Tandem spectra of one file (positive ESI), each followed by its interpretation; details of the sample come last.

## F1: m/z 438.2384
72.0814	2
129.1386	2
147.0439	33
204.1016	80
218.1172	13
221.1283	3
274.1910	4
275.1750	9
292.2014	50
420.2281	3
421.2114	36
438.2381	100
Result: The ion is C25H32N3O4+. Retention 4.3 min.
Peak assignments: 147.0439 = C9H7O2+ | 204.1016 = C12H14NO2+ | 218.1172 = C13H16NO2+ | 274.1910 = C16H24N3O+ | 275.1750 = C16H23N2O2+ | 292.2014 = C16H26N3O2+ | 421.2114 = C25H29N2O4+ | 438.2381 = C25H32N3O4+ (precursor)

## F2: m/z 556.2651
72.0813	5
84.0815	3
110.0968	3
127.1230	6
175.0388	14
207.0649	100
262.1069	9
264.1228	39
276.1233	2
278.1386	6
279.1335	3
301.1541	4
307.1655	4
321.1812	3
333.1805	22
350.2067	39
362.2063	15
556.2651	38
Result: Ion C29H38N3O8+, likely [M+H]+ of C29H37N3O8; structure open. Retention 4.4 min.
Peak assignments: 72.0813 = C4H10N+ | 127.1230 = C7H15N2+ | 175.0388 = C10H7O3+ | 207.0649 = C11H11O4+ | 262.1069 = C14H16NO4+ | 264.1228 = C14H18NO4+ | 278.1386 = C15H20NO4+ | 301.1541 = C17H21N2O3+ | 333.1805 = C18H25N2O4+ | 350.2067 = C18H28N3O4+ | 362.2063 = C19H28N3O4+ | 556.2651 = C29H38N3O8+ (precursor)

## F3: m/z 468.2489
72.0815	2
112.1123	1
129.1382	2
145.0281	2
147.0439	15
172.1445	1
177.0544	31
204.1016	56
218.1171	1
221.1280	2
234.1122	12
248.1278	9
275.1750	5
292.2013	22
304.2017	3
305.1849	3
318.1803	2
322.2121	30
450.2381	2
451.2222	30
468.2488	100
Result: The ion is C26H34N3O5+. Likely class: Cinnamic acids and derivatives. Retention 4.4 min.
Peak assignments: 129.1382 = C7H17N2+ | 145.0281 = C9H5O2+ | 147.0439 = C9H7O2+ | 177.0544 = C10H9O3+ | 204.1016 = C12H14NO2+ | 234.1122 = C13H16NO3+ | 248.1278 = C14H18NO3+ | 275.1750 = C16H23N2O2+ | 292.2013 = C16H26N3O2+ | 304.2017 = C17H26N3O2+ | 305.1849 = C17H25N2O3+ | 322.2121 = C17H28N3O3+ | 450.2381 = C26H32N3O4+ | 451.2222 = C26H31N2O5+ | 468.2488 = C26H34N3O5+ (precursor)

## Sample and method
Species: Tradescantia pallida
Acquired on: Orbitrap Fusion
Sample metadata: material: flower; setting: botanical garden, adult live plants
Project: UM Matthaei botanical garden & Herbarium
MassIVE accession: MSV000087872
